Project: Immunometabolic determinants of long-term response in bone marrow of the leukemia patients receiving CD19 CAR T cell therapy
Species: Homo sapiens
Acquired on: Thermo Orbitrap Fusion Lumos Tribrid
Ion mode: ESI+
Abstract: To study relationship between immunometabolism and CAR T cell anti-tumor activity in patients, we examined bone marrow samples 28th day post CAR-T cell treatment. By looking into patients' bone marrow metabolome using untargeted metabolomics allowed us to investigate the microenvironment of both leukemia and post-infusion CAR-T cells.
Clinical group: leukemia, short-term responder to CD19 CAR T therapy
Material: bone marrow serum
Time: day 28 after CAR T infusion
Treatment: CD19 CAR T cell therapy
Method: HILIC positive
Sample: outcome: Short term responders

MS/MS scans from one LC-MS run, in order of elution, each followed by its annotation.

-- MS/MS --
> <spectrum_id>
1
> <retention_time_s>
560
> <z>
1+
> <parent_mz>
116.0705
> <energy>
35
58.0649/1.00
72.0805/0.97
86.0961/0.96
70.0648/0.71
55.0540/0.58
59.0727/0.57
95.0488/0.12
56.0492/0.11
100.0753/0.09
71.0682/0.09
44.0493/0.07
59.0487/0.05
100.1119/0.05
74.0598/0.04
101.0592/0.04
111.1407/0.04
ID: The ion is C5H10NO2+. Possibly formed in the source.
Assigned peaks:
- m/z 44.0493 C2H6N+
- m/z 55.0540 C4H7+
- m/z 56.0492 C3H6N+
- m/z 58.0649 C3H8N+
- m/z 59.0487 C3H7O+
- m/z 70.0648 C4H8N+
- m/z 72.0805 C4H10N+
- m/z 74.0598 C3H8NO+

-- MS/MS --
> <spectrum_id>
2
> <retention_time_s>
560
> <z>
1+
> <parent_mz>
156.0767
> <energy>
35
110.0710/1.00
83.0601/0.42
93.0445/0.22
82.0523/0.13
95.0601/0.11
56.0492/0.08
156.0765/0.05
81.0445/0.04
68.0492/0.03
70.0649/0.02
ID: Neutral formula C6H9N3O2 ([M+H]+); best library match histidine, SMILES NC(Cc1cnc[nH]1)C(=O)O. Class: Organic acids and derivatives / Carboxylic acids and derivatives.
Assigned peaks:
- m/z 56.0492 C3H6N+
- m/z 68.0492 C4H6N+
- m/z 81.0445 C4H5N2+ from *Cc1cnc[nH]1
- m/z 83.0601 C4H7N2+ from *Cc1cnc[nH]1
- m/z 93.0445 C5H5N2+
- m/z 95.0601 C5H7N2+
- m/z 110.0710 C5H8N3+ histidine immonium
- m/z 156.0765 C6H10N3O2+ (precursor)

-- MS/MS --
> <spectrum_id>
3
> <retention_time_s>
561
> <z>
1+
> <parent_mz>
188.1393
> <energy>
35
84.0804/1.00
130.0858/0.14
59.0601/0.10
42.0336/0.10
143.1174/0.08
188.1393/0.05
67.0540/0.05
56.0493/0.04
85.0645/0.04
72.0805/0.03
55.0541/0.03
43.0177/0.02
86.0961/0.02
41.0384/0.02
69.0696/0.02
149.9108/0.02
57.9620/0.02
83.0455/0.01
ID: [M+H]+ of NIL (C8H17N3O2); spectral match. CC(N)=NCCCCC(N)C(=O)O Stereochemistry is not determined. Class: Carboxylic acids and derivatives.
Assigned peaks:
- m/z 41.0384 C3H5+
- m/z 42.0336 C2H4N+
- m/z 43.0177 C2H3O+
- m/z 55.0541 C4H7+
- m/z 56.0493 C3H6N+
- m/z 59.0601 C2H7N2+
- m/z 67.0540 C5H7+
- m/z 69.0696 C5H9+
- m/z 84.0804 C5H10N+
- m/z 85.0645 C5H9O+
- m/z 86.0961 C5H12N+
- m/z 130.0858 C6H12NO2+ from *CCCCC(N)C(=O)O
- m/z 143.1174 C7H15N2O+
- m/z 188.1393 C8H18N3O2+ (precursor)

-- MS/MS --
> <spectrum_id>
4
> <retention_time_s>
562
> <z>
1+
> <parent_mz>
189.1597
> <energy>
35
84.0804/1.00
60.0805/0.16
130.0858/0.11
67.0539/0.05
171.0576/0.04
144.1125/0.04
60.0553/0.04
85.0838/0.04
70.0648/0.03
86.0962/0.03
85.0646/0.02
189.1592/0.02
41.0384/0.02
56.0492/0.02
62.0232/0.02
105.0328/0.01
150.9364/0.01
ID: Neutral formula C9H20N2O2 ([M+H]+); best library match Nepsilon,nepsilon,nepsilon-trimethyllysine, SMILES C[N+](C)(C)CCCCC(N)C(=O)[O-]. Class: Carboxylic acids and derivatives.
Assigned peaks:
- m/z 56.0492 C3H6N+
- m/z 60.0805 C3H10N+ protonated trimethylamine
- m/z 67.0539 C5H7+
- m/z 84.0804 C5H10N+
- m/z 85.0646 C5H9O+
- m/z 86.0962 C5H12N+
- m/z 130.0858 C6H12NO2+
- m/z 189.1592 C9H21N2O2+ (precursor)

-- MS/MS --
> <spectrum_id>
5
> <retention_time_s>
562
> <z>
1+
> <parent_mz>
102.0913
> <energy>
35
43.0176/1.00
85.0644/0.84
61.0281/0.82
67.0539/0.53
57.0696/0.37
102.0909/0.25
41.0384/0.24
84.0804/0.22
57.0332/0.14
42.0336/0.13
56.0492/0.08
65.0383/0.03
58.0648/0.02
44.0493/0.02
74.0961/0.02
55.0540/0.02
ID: The ion is C5H12NO+.
Assigned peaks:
- m/z 41.0384 C3H5+
- m/z 42.0336 C2H4N+
- m/z 43.0176 C2H3O+
- m/z 56.0492 C3H6N+
- m/z 57.0332 C3H5O+
- m/z 57.0696 C4H9+
- m/z 67.0539 C5H7+
- m/z 84.0804 C5H10N+
- m/z 85.0644 C5H9O+
- m/z 102.0909 C5H12NO+ (precursor)

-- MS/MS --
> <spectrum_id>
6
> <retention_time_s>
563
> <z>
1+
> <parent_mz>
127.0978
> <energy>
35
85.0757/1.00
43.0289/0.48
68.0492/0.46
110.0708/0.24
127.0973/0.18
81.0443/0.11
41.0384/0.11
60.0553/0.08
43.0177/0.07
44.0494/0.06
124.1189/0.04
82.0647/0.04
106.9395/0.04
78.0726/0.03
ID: Likely formula C5H10N4 ([M+H]+, ion C5H11N4+). Class: Organonitrogen compounds.
Structure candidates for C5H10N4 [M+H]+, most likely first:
- 2-(3-cyanopropyl)guanidine, N#CCCCN=C(N)N: 50%
- CC1CC=NN1C(=N)N (in silico): 3%
- something else: 47%
Assigned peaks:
- m/z 41.0384 C3H5+
- m/z 44.0494 C2H6N+
- m/z 68.0492 C4H6N+
- m/z 81.0443 C4H5N2+
- m/z 85.0757 C4H9N2+
- m/z 110.0708 C5H8N3+
- m/z 127.0973 C5H11N4+ (precursor)

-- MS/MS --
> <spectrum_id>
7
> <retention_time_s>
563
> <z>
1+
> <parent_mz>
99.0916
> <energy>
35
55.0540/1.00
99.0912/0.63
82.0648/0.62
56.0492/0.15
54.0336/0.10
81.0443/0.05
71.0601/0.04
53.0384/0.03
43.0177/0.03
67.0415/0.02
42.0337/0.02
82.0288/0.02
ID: The ion is C5H11N2+. Class: Organonitrogen compounds.
Structure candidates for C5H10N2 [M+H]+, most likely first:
- 5-aminopentanenitrile, N#CCCCCN: 44%
- something else: 56%
Assigned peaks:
- m/z 54.0336 C3H4N+
- m/z 55.0540 C4H7+
- m/z 56.0492 C3H6N+
- m/z 71.0601 C3H7N2+
- m/z 82.0648 C5H8N+
- m/z 99.0912 C5H11N2+ (precursor)

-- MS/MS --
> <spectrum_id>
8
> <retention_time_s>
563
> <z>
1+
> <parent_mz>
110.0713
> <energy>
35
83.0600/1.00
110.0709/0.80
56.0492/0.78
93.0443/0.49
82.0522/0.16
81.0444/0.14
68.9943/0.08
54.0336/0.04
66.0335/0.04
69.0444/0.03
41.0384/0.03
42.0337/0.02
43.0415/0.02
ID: The ion is C5H8N3+.
Assigned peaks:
- m/z 54.0336 C3H4N+
- m/z 56.0492 C3H6N+
- m/z 66.0335 C4H4N+
- m/z 81.0444 C4H5N2+
- m/z 83.0600 C4H7N2+
- m/z 93.0443 C5H5N2+
- m/z 110.0709 C5H8N3+ (precursor)

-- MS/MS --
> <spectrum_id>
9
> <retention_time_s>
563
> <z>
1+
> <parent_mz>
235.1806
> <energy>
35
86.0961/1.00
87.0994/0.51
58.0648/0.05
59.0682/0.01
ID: Likely formula C14H22N2O ([M+H]+, ion C14H23N2O+). Class: Benzene and substituted derivatives.
Assigned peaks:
- m/z 58.0648 C3H8N+
- m/z 86.0961 C5H12N+

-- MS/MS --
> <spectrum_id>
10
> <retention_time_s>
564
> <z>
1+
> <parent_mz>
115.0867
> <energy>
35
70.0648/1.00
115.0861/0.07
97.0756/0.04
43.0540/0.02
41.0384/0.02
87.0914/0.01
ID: The ion is C5H11N2O+. Class: Carboxylic acids and derivatives.
Structure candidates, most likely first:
- 3-aminopiperidin-2-one, NC1CCCNC1=O as [M+H]+: 26%
- Ornithine, NCCCC(N)C(=O)O as [M+H-H2O]+: 16%
- prolinamide, NC(=O)C1CCCN1 as [M+H]+: 4%
- something else: 54%
Assigned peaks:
- m/z 70.0648 C4H8N+
- m/z 97.0756 C5H9N2+
- m/z 115.0861 C5H11N2O+ (precursor)

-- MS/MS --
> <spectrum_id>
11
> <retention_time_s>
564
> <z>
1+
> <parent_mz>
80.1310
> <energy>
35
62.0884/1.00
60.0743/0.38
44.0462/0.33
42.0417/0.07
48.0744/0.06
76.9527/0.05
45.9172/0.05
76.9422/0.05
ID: Unknown.

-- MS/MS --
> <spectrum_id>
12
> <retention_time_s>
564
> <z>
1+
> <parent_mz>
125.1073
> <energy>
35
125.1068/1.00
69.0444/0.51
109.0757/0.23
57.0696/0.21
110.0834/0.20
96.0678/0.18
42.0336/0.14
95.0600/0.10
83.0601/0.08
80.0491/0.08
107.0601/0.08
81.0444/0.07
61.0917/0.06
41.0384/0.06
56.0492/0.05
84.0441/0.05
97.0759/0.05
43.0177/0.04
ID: The ion is C7H13N2+. Class: Azoles.
Assigned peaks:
- m/z 41.0384 C3H5+
- m/z 42.0336 C2H4N+
- m/z 56.0492 C3H6N+
- m/z 57.0696 C4H9+
- m/z 69.0444 C3H5N2+
- m/z 80.0491 C5H6N+
- m/z 81.0444 C4H5N2+
- m/z 83.0601 C4H7N2+
- m/z 95.0600 C5H7N2+
- m/z 97.0759 C5H9N2+
- m/z 109.0757 C6H9N2+
- m/z 125.1068 C7H13N2+ (precursor)

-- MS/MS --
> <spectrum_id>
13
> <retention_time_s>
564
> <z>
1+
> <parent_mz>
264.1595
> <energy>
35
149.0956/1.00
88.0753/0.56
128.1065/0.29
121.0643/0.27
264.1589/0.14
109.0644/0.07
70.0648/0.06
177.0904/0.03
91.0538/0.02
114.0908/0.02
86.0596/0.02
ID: The ion is C15H22NO3+. Class: Organooxygen compounds.
Assigned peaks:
- m/z 70.0648 C4H8N+
- m/z 88.0753 C4H10NO+
- m/z 109.0644 C7H9O+
- m/z 121.0643 C8H9O+
- m/z 128.1065 C7H14NO+
- m/z 149.0956 C10H13O+
- m/z 264.1589 C15H22NO3+ (precursor)

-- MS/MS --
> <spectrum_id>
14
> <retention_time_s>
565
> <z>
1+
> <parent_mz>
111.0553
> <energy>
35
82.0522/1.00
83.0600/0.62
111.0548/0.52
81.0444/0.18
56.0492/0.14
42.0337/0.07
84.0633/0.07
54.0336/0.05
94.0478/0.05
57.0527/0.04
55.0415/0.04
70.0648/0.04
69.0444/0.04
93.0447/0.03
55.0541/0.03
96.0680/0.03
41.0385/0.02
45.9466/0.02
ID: Likely formula C5H6N2O ([M+H]+, ion C5H7N2O+). Class: Azoles.
Structure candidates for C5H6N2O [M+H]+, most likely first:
- Imidazole-4-acetaldehyde, O=CCc1c[nH]cn1: 49%
- something else: 51%
Assigned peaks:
- m/z 42.0337 C2H4N+
- m/z 54.0336 C3H4N+
- m/z 56.0492 C3H6N+
- m/z 81.0444 C4H5N2+
- m/z 83.0600 C4H7N2+
- m/z 111.0548 C5H7N2O+ (precursor)

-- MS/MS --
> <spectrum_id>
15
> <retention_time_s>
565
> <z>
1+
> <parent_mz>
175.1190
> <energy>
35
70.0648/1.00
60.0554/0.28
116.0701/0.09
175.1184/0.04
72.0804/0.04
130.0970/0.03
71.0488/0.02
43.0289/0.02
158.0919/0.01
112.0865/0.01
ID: Level 2: Arginine | C6H14N4O2 | [M+H]+ | N=C(N)NCCCC(N)C(=O)O. (Carboxylic acids and derivatives).
Assigned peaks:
- m/z 70.0648 C4H8N+
- m/z 71.0488 C4H7O+
- m/z 72.0804 C4H10N+
- m/z 112.0865 C5H10N3+
- m/z 116.0701 C5H10NO2+ from *CCCC(N)C(=O)O
- m/z 130.0970 C5H12N3O+
- m/z 175.1184 C6H15N4O2+ (precursor)

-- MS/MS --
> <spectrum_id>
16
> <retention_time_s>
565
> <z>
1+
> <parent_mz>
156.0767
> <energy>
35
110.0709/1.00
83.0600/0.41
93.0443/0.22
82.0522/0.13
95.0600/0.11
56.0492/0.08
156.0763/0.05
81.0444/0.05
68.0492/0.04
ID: [M+H]+ of histidine (C6H9N3O2); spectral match. NC(Cc1cnc[nH]1)C(=O)O. Compound class: Organic acids and derivatives > Carboxylic acids and derivatives.
Assigned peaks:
- m/z 56.0492 C3H6N+
- m/z 68.0492 C4H6N+
- m/z 81.0444 C4H5N2+ from *Cc1cnc[nH]1
- m/z 83.0600 C4H7N2+ from *Cc1cnc[nH]1
- m/z 93.0443 C5H5N2+
- m/z 95.0600 C5H7N2+
- m/z 110.0709 C5H8N3+ histidine immonium
- m/z 156.0763 C6H10N3O2+ (precursor)

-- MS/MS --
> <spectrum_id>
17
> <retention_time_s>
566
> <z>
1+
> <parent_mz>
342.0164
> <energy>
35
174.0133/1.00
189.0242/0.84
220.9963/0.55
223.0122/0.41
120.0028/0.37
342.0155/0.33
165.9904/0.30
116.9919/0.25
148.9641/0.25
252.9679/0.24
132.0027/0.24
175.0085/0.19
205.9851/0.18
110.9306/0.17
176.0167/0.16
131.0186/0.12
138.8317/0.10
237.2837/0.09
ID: Unassigned.

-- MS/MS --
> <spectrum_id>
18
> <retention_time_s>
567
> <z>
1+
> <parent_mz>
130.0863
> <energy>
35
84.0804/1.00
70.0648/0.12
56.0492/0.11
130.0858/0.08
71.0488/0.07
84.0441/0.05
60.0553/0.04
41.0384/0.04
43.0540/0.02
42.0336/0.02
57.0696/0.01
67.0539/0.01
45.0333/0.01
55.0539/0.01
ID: Likely formula C6H11NO2 ([M+H]+, ion C6H12NO2+). Class: Carboxylic acids and derivatives.
Structure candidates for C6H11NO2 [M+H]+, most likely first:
- Pipecolic acid, O=C(O)C1CCCCN1: 20%
- cycloleucine, NC1(C(=O)O)CCCC1: 4%
- N-Methyl-L-proline, CN1CCCC1C(=O)O: 4%
- something else: 72%
Assigned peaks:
- m/z 56.0492 C3H6N+
- m/z 70.0648 C4H8N+
- m/z 71.0488 C4H7O+
- m/z 84.0441 C4H6NO+
- m/z 84.0804 C5H10N+
- m/z 130.0858 C6H12NO2+ (precursor)

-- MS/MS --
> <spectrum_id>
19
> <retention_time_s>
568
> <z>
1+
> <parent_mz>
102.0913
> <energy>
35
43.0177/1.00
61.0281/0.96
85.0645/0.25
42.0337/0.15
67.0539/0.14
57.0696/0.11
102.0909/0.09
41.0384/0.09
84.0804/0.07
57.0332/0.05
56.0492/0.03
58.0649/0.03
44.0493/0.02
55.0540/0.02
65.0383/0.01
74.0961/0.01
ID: The ion is C5H12NO+. Possibly formed in the source.
Assigned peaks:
- m/z 41.0384 C3H5+
- m/z 42.0337 C2H4N+
- m/z 43.0177 C2H3O+
- m/z 57.0332 C3H5O+
- m/z 57.0696 C4H9+
- m/z 67.0539 C5H7+
- m/z 84.0804 C5H10N+
- m/z 85.0645 C5H9O+
- m/z 102.0909 C5H12NO+ (precursor)

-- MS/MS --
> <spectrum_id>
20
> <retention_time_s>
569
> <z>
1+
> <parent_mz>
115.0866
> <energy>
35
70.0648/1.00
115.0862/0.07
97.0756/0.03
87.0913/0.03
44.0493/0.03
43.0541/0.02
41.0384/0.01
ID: The ion is C5H11N2O+. Class: Carboxylic acids and derivatives.
Structure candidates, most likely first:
- 3-aminopiperidin-2-one, NC1CCCNC1=O as [M+H]+: 26%
- Ornithine, NCCCC(N)C(=O)O as [M+H-H2O]+: 16%
- prolinamide, NC(=O)C1CCCN1 as [M+H]+: 4%
- something else: 54%
Assigned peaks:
- m/z 70.0648 C4H8N+
- m/z 115.0862 C5H11N2O+ (precursor)

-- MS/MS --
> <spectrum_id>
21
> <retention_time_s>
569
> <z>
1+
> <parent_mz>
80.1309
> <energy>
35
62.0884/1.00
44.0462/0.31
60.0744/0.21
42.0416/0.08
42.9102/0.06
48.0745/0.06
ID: Unassigned.

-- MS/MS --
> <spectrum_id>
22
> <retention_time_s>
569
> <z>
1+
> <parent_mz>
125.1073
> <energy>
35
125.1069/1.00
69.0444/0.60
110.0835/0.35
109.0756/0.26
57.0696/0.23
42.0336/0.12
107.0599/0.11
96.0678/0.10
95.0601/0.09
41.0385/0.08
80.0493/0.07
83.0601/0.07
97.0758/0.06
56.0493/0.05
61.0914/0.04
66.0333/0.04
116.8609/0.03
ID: The ion is C7H13N2+. Class: Azoles.
Assigned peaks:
- m/z 41.0385 C3H5+
- m/z 42.0336 C2H4N+
- m/z 56.0493 C3H6N+
- m/z 57.0696 C4H9+
- m/z 66.0333 C4H4N+
- m/z 69.0444 C3H5N2+
- m/z 80.0493 C5H6N+
- m/z 83.0601 C4H7N2+
- m/z 95.0601 C5H7N2+
- m/z 97.0758 C5H9N2+
- m/z 109.0756 C6H9N2+
- m/z 125.1069 C7H13N2+ (precursor)

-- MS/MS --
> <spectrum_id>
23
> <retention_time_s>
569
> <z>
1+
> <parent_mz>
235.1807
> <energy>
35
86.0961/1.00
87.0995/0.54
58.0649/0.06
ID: Likely formula C14H22N2O ([M+H]+, ion C14H23N2O+). Class: Benzene and substituted derivatives.
Assigned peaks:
- m/z 58.0649 C3H8N+
- m/z 86.0961 C5H12N+

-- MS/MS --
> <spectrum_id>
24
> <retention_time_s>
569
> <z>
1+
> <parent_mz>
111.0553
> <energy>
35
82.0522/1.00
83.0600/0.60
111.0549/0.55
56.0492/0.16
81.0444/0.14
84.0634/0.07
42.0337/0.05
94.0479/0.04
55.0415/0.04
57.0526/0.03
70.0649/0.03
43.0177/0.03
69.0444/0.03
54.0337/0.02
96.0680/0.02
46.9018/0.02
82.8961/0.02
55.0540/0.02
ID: Likely formula C5H6N2O ([M+H]+, ion C5H7N2O+). Class: Azoles.
Structure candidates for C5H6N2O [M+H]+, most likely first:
- Imidazole-4-acetaldehyde, O=CCc1c[nH]cn1: 49%
- something else: 51%
Assigned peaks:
- m/z 42.0337 C2H4N+
- m/z 56.0492 C3H6N+
- m/z 81.0444 C4H5N2+
- m/z 83.0600 C4H7N2+
- m/z 111.0549 C5H7N2O+ (precursor)

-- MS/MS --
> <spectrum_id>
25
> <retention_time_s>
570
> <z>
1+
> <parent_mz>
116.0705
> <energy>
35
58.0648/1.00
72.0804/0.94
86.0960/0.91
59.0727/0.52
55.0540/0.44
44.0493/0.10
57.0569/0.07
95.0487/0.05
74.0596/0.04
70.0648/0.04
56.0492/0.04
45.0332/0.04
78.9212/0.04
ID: The ion is C5H10NO2+. Possibly formed in the source.
Assigned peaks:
- m/z 44.0493 C2H6N+
- m/z 55.0540 C4H7+
- m/z 58.0648 C3H8N+
- m/z 70.0648 C4H8N+
- m/z 72.0804 C4H10N+
- m/z 74.0596 C3H8NO+

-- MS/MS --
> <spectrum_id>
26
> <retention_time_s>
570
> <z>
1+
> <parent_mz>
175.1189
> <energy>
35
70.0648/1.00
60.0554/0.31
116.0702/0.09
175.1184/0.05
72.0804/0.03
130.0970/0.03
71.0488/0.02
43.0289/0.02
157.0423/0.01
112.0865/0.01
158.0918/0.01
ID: [M+H]+, C6H14N4O2, N=C(N)NCCCC(N)C(=O)O, Arginine [level 2] Stereochemistry is not determined. (Carboxylic acids and derivatives).
Assigned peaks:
- m/z 70.0648 C4H8N+
- m/z 71.0488 C4H7O+
- m/z 72.0804 C4H10N+
- m/z 112.0865 C5H10N3+
- m/z 116.0702 C5H10NO2+ from *CCCC(N)C(=O)O
- m/z 130.0970 C5H12N3O+
- m/z 175.1184 C6H15N4O2+ (precursor)

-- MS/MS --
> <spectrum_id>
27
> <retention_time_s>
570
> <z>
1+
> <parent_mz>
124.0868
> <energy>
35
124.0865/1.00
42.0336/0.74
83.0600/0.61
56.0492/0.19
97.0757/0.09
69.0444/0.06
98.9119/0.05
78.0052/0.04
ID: The ion is C6H10N3+. Possibly formed in the source.
Assigned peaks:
- m/z 42.0336 C2H4N+
- m/z 56.0492 C3H6N+
- m/z 69.0444 C3H5N2+
- m/z 83.0600 C4H7N2+
- m/z 97.0757 C5H9N2+
- m/z 124.0865 C6H10N3+ (precursor)

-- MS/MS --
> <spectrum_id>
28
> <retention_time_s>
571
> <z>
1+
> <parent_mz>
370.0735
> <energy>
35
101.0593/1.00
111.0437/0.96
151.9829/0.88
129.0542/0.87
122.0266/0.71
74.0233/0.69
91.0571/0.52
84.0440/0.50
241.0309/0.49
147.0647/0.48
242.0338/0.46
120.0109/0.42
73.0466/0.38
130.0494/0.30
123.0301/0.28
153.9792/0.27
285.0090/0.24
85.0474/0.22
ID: Likely formula C11H19N3O7S2 ([M+H]+, ion C11H20N3O7S2+). Class: Carboxylic acids and derivatives.
Structure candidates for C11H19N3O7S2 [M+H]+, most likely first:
- NC(CCC(=O)NC(CSSCC(N)C(=O)O)C(=O)O)C(=O)O: 50%
- something else: 50%
Assigned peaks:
- m/z 74.0233 C2H4NO2+
- m/z 84.0440 C4H6NO+
- m/z 91.0571 C4H11S+
- m/z 101.0593 C5H9O2+
- m/z 111.0437 C6H7O2+
- m/z 120.0109 C3H6NO2S+
- m/z 122.0266 C3H8NO2S+
- m/z 129.0542 C6H9O3+
- m/z 130.0494 C5H8NO3+
- m/z 147.0647 C6H11O4+
- m/z 153.9792 C2H4NO5S+
- m/z 241.0309 C6H13N2O4S2+
- m/z 242.0338 C9H10N2O4S+•
- m/z 285.0090 C8H13O7S2+

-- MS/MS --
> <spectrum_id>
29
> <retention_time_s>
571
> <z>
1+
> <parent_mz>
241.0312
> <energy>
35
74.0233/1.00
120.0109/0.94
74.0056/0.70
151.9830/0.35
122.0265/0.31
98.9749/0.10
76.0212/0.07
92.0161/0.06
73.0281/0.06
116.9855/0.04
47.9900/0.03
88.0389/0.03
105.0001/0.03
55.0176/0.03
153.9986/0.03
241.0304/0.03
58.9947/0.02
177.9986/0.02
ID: [M+H]+ of Cystine (C6H12N2O4S2); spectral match. NC(CSSCC(N)C(=O)O)C(=O)O. Belongs to Organic acids and derivatives > Carboxylic acids and derivatives. May be an in-source fragment of 28.
Assigned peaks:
- m/z 58.9947 C2H3S+
- m/z 73.0281 C3H5O2+
- m/z 74.0056 C2H4NS+
- m/z 74.0233 C2H4NO2+
- m/z 76.0212 C2H6NS+
- m/z 88.0389 C3H6NO2+
- m/z 92.0161 C2H6NOS+
- m/z 105.0001 C3H5O2S+
- m/z 120.0109 C3H6NO2S+
- m/z 122.0265 C3H8NO2S+
- m/z 151.9830 C3H6NO2S2+
- m/z 241.0304 C6H13N2O4S2+ (precursor)
